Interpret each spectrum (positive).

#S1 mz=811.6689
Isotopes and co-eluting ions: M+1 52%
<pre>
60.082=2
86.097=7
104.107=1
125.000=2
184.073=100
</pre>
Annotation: Level 3: SM 42:3;O2 | C47H91N2O6P | [M+H]+. Retention time: 22.3 min. Energy setting: 30.
Annotated peaks: 86.097: C5H12N+; 184.073: C5H15NO4P+

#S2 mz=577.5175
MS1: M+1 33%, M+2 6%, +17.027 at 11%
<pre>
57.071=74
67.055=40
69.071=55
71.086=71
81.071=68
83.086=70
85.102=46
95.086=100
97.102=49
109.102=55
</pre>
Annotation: Tentative composition C37H69O4+. Retention time: 22.4 min. Energy setting: 30.
Annotated peaks: 57.071: C4H9+; 67.055: C5H7+; 69.071: C5H9+; 71.086: C5H11+; 81.071: C6H9+; 83.086: C6H11+; 85.102: C6H13+; 95.086: C7H11+; 97.102: C7H13+; 109.102: C8H13+

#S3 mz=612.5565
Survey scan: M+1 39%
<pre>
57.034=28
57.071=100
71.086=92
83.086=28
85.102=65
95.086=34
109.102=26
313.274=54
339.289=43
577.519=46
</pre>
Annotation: Ion formula C37H74NO5+; adduct and structure open. Likely class: Glycerolipids. Confidence 1.00. Retention time: 22.3 min. Energy setting: 30.
Annotated peaks: 57.034: C3H5O+; 57.071: C4H9+; 71.086: C5H11+; 83.086: C6H11+; 85.102: C6H13+; 95.086: C7H11+; 109.102: C8H13+; 313.274: C19H37O3+; 339.289: C21H39O3+; 577.519: C37H69O4+ (loss of H2O + NH3)

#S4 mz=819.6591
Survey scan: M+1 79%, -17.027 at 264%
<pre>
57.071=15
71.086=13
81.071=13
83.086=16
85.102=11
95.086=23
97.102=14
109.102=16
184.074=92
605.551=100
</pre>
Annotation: Likely formula C45H88NO8P ([M+NH4]+, ion C45H92N2O8P+). Confidence 0.90. Retention time: 22.3 min. Energy setting: 30.
Annotated peaks: 57.071: C4H9+; 71.086: C5H11+; 81.071: C6H9+; 83.086: C6H11+; 85.102: C6H13+; 95.086: C7H11+; 97.102: C7H13+; 109.102: C8H13+; 184.074: C5H15NO4P+; 605.551: C39H73O4+

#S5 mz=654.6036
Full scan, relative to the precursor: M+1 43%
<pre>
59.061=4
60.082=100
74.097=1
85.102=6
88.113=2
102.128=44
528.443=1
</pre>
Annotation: Formula only (level 4): ion C40H80NO5+; adduct uncertain. Retention time: 22.4 min. Energy setting: 30.
Annotated peaks: 85.102: C6H13+

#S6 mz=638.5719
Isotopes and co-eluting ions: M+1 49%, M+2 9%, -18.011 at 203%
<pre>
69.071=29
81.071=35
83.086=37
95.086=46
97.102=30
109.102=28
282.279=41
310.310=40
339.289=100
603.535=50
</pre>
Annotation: Ion formula C39H76NO5+; adduct and structure open. Likely class: Glycerolipids. Confidence 1.00. Retention time: 22.3 min. Energy setting: 30.
Annotated peaks: 69.071: C5H9+; 81.071: C6H9+; 83.086: C6H11+; 95.086: C7H11+; 97.102: C7H13+; 109.102: C8H13+; 282.279: C18H36NO+; 310.310: C20H40NO+; 339.289: C21H39O3+; 603.535: C39H71O4+ (loss of H2O + NH3)

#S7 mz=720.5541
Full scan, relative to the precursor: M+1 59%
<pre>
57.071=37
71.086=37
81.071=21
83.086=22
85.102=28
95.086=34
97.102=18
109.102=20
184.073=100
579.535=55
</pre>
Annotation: Ion formula C39H79NO8P+; adduct and structure open. Likely class: Glycerophospholipids. Confidence 1.00. Retention time: 22.3 min. Energy setting: 30.
Annotated peaks: 57.071: C4H9+; 71.086: C5H11+; 81.071: C6H9+; 83.086: C6H11+; 85.102: C6H13+; 95.086: C7H11+; 97.102: C7H13+; 109.102: C8H13+; 184.073: C5H15NO4P+; 579.535: C37H71O4+

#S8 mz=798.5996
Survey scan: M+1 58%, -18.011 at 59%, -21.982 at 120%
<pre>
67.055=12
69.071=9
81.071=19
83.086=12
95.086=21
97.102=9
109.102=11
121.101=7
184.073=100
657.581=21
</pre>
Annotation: Ion formula C45H85NO8P+; adduct and structure open. Likely class: Glycerophospholipids. Confidence 1.00. Retention time: 22.3 min. Energy setting: 30.
Annotated peaks: 67.055: C5H7+; 69.071: C5H9+; 81.071: C6H9+; 83.086: C6H11+; 95.086: C7H11+; 97.102: C7H13+; 109.102: C8H13+; 121.101: C9H13+; 184.073: C5H15NO4P+; 657.581: C43H77O4+

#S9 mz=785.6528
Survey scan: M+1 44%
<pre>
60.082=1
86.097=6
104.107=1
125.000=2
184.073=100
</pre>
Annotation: sphingomyelin; SM 40:2;O2; C45H89N2O6P; [M+H]+. Retention time: 22.3 min. Energy setting: 30.
Annotated peaks: 86.097: C5H12N+; 184.073: C5H15NO4P+

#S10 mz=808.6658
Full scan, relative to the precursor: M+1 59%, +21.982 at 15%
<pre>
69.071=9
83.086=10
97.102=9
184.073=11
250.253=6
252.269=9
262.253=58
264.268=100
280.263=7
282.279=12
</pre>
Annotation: [M+H]+ of HexCer 42:3;O2, C48H89NO8 (rule-based lipid annotation). Retention time: 22.3 min. Energy setting: 30.
Annotated peaks: 69.071: C5H9+; 83.086: C6H11+; 97.102: C7H13+; 250.253: C17H32N+; 252.269: C17H34N+; 262.253: C18H32N+; 264.268: C18H34N+; 280.263: C18H34NO+; 282.279: C18H36NO+

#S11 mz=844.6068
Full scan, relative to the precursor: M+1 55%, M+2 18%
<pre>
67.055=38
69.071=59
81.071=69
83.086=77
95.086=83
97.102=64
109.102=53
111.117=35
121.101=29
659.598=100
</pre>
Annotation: [M+H]+ of PS 40:2, C46H86NO10P (rule-based lipid annotation). Retention time: 22.3 min. Energy setting: 30.
Annotated peaks: 67.055: C5H7+; 69.071: C5H9+; 81.071: C6H9+; 83.086: C6H11+; 95.086: C7H11+; 97.102: C7H13+; 109.102: C8H13+; 111.117: C8H15+; 121.101: C9H13+; 659.598: C43H79O4+

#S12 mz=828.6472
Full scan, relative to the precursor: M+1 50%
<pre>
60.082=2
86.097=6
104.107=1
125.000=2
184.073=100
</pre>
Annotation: Ion formula C47H91NO8P+; adduct and structure open. Likely class: Glycerophospholipids. Confidence 1.00. Retention time: 22.3 min. Energy setting: 30.
Annotated peaks: 86.097: C5H12N+; 184.073: C5H15NO4P+

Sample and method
Sample origin: Homo sapiens
MS platform: Thermo Q Exactive Orbitrap
Preparation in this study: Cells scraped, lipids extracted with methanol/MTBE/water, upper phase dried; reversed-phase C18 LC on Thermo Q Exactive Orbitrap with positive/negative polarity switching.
Material: pancreatic cancer cells
Strain: MiaPaCa-2
Extract: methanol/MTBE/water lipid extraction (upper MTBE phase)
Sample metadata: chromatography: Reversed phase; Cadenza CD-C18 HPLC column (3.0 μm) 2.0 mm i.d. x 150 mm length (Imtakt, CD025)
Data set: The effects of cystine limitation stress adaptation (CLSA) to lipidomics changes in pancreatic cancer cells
